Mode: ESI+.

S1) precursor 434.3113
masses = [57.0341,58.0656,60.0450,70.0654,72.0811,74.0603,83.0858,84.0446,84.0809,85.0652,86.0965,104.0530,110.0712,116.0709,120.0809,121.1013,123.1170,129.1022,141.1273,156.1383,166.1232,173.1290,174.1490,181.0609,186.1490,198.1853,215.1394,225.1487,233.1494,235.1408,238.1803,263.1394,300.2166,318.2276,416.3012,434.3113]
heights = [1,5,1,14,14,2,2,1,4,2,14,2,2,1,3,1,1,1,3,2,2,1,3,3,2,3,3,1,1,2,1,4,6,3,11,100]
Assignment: Formula C22H43NO7 ([M+H]+), rings plus double bonds: 2. No structure assigned. Retention 2.1 min.
Peak assignments: m/z 434.3113 C22H44NO7+ (precursor) | m/z 416.3012 C22H42NO6+ (loss of H2O) | m/z 318.2276 C16H32NO5+ | m/z 300.2166 C16H30NO4+ | m/z 238.1803 C14H24NO2+ | m/z 225.1487 C13H21O3+ | m/z 198.1853 C12H24NO+ | m/z 186.1490 C10H20NO2+ | m/z 174.1490 C9H20NO2+ | m/z 166.1232 C10H16NO+ | m/z 156.1383 C9H18NO+ | m/z 141.1273 C9H17O+ | m/z 123.1170 C9H15+ | m/z 121.1013 C9H13+ | m/z 120.0809 C8H10N+ | m/z 116.0709 C5H10NO2+ | m/z 86.0965 C5H12N+ | m/z 85.0652 C5H9O+ | m/z 84.0809 C5H10N+ | m/z 84.0446 C4H6NO+ | m/z 83.0858 C6H11+ | m/z 74.0603 C3H8NO+ | m/z 72.0811 C4H10N+ | m/z 70.0654 C4H8N+ | m/z 60.0450 C2H6NO+ | m/z 58.0656 C3H8N+ | m/z 57.0341 C3H5O+

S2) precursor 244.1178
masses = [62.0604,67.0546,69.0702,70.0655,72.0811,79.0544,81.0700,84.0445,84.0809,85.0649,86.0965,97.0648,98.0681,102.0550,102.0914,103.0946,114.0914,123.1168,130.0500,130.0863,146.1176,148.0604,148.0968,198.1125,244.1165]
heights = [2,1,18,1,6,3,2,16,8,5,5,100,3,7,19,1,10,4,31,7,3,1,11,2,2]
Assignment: Likely formula C11H17NO5 ([M+H]+, ion C11H18NO5+). Class: Carboxylic acids and derivatives. Retention 2.0 min.
Peak assignments: m/z 244.1165 C11H18NO5+ (precursor) | m/z 148.0968 C6H14NO3+ (loss of C5H4O2) | m/z 130.0863 C6H12NO2+ | m/z 130.0500 C5H8NO3+ | m/z 123.1168 C9H15+ | m/z 114.0914 C6H12NO+ | m/z 102.0914 C5H12NO+ | m/z 102.0550 C4H8NO2+ | m/z 97.0648 C6H9O+ | m/z 86.0965 C5H12N+ | m/z 85.0649 C5H9O+ | m/z 84.0809 C5H10N+ | m/z 84.0445 C4H6NO+ | m/z 72.0811 C4H10N+ | m/z 69.0702 C5H9+

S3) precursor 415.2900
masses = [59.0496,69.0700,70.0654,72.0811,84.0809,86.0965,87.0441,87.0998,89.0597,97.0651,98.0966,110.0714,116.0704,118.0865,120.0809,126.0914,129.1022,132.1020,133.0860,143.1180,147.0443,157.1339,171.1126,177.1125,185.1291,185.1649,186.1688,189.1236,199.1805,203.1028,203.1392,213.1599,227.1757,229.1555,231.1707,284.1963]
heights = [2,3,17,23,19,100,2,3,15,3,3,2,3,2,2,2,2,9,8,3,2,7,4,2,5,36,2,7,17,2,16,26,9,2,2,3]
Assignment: Likely formula C20H38N4O5 ([M+H]+, ion C20H39N4O5+). Class: Polypeptides. Retention 2.1 min.
Peak assignments: m/z 227.1757 C12H23N2O2+ | m/z 213.1599 C11H21N2O2+ | m/z 203.1392 C9H19N2O3+ | m/z 199.1805 C11H23N2O+ | m/z 189.1236 C8H17N2O3+ | m/z 185.1649 C10H21N2O+ | m/z 185.1291 C9H17N2O2+ | m/z 171.1126 C8H15N2O2+ | m/z 157.1339 C8H17N2O+ | m/z 132.1020 C6H14NO2+ | m/z 86.0965 C5H12N+ | m/z 84.0809 C5H10N+ | m/z 72.0811 C4H10N+ | m/z 70.0654 C4H8N+

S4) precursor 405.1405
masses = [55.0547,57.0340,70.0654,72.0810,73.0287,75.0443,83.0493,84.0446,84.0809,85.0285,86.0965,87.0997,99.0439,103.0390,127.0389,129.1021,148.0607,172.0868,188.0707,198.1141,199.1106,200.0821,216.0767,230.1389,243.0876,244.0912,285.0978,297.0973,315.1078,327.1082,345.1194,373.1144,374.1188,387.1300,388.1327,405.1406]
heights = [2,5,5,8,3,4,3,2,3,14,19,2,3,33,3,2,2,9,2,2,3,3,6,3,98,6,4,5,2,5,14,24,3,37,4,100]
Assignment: Likely formula C18H20N4O7 ([M+H]+, ion C18H21N4O7+). Class: Pteridines and derivatives. Retention 2.0 min.
Possible structures for C18H20N4O7 [M+H]+ (probability): COC(=O)C(O)C(O)C(O)Cn1c2nc(=O)[nH]c(=O)c-2nc2cc(C)c(C)cc21 (in silico) 15% | Cc1cc2nc3c(=O)[nH]c(=O)nc-3n(CC(O)C(O)C(O)C(O)C=O)c2cc1C 10% | none of these 75%
Peak assignments: m/z 405.1406 C18H21N4O7+ (precursor) | m/z 387.1300 C18H19N4O6+ (loss of H2O) | m/z 373.1144 C17H17N4O6+ (loss of CH4O) | m/z 345.1194 C16H17N4O5+ (loss of C2H4O2) | m/z 327.1082 C16H15N4O4+ (loss of C2H6O3) | m/z 243.0876 C12H11N4O2+ | m/z 216.0767 C11H10N3O2+ | m/z 172.0868 C10H10N3+ | m/z 103.0390 C4H7O3+ | m/z 86.0965 C5H12N+ | m/z 85.0285 C4H5O2+ | m/z 75.0443 C3H7O2+ | m/z 72.0810 C4H10N+ | m/z 70.0654 C4H8N+ | m/z 57.0340 C3H5O+

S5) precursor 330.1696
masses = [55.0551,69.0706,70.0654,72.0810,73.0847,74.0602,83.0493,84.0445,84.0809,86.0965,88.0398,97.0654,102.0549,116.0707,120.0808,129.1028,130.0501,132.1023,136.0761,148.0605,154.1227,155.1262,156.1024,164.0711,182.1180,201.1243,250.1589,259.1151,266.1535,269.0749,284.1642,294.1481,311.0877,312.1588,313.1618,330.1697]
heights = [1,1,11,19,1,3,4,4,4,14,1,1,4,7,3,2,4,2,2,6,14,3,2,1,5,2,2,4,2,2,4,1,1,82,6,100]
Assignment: Likely formula C19H23NO4 ([M+H]+, ion C19H24NO4+). Retention 2.1 min.
Peak assignments: m/z 330.1697 C19H24NO4+ (precursor) | m/z 312.1588 C19H22NO3+ (loss of H2O) | m/z 284.1642 C18H22NO2+ (loss of CH2O2) | m/z 182.1180 C10H16NO2+ | m/z 154.1227 C9H16NO+ | m/z 148.0605 C5H10NO4+ | m/z 130.0501 C5H8NO3+ | m/z 116.0707 C5H10NO2+ | m/z 102.0549 C4H8NO2+ | m/z 86.0965 C5H12N+ | m/z 84.0809 C5H10N+ | m/z 84.0445 C4H6NO+ | m/z 83.0493 C5H7O+ | m/z 72.0810 C4H10N+ | m/z 70.0654 C4H8N+

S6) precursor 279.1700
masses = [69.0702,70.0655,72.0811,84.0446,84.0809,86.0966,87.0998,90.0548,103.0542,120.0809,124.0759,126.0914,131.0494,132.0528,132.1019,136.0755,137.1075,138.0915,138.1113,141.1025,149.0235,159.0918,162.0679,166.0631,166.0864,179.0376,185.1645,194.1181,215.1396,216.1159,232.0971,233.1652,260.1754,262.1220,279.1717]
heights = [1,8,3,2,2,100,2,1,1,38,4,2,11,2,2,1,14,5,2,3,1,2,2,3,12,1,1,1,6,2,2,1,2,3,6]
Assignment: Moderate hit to H-Leu-Phe-OH, CC(C)CC(N)C(=O)NC(Cc1ccccc1)C(=O)O; C15H22N2O3 as [M+H]+. The formula is firmer than the structure. (Organic acids and derivatives > Carboxylic acids and derivatives). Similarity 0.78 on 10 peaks. Retention 2.0 min.
Peak assignments: m/z 279.1717 C15H23N2O3+ (precursor) | m/z 166.0864 C9H12NO2+ | m/z 159.0918 C10H11N2+ | m/z 149.0235 C8H5O3+ | m/z 141.1025 C7H13N2O+ | m/z 136.0755 C8H10NO+ | m/z 132.1019 C6H14NO2+ | m/z 120.0809 C8H10N+ | m/z 90.0548 C3H8NO2+ | m/z 86.0966 C5H12N+ | m/z 84.0809 C5H10N+ | m/z 84.0446 C4H6NO+ | m/z 72.0811 C4H10N+ | m/z 70.0655 C4H8N+ | m/z 69.0702 C5H9+

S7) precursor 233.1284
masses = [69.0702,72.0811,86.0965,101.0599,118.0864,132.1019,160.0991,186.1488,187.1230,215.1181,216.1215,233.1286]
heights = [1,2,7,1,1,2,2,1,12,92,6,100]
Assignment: Composition C13H17N2O2+; not identified further. Retention 2.0 min.
Peak assignments: m/z 233.1286 C13H17N2O2+ (precursor) | m/z 215.1181 C13H15N2O+ (loss of H2O) | m/z 187.1230 C12H15N2+ (loss of CH2O2) | m/z 86.0965 C5H12N+

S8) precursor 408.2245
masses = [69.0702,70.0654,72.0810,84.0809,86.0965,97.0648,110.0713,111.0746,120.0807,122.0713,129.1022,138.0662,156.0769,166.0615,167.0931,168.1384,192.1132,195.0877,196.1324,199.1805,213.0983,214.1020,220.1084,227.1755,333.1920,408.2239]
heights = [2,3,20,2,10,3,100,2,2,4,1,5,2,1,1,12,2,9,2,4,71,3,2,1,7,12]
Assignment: Likely formula C19H29N5O5 ([M+H]+, ion C19H30N5O5+). Class: Polypeptides. Retention 2.0 min.
Possible structures for C19H29N5O5 [M+H]+ (probability): CCCC=CC(=O)NC(C(=O)NC(Cc1cnc[nH]1)C(=O)NCC(=O)O)C(C)C (in silico) 14% | none of these 86%
Peak assignments: m/z 408.2239 C19H30N5O5+ (precursor) | m/z 333.1920 C17H25N4O3+ (loss of C2H5NO2) | m/z 213.0983 C8H13N4O3+ | m/z 195.0877 C8H11N4O2+ | m/z 168.1384 C10H18NO+ | m/z 138.0662 C6H8N3O+ | m/z 122.0713 C6H8N3+ | m/z 110.0713 C5H8N3+ | m/z 86.0965 C5H12N+ | m/z 72.0810 C4H10N+

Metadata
Source given for the study: environmental samples
Instrument: Q Exactive
Preparation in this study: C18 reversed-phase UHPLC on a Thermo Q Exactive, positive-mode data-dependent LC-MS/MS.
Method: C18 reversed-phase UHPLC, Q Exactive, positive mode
Data set: EMP 500 Metabolomics
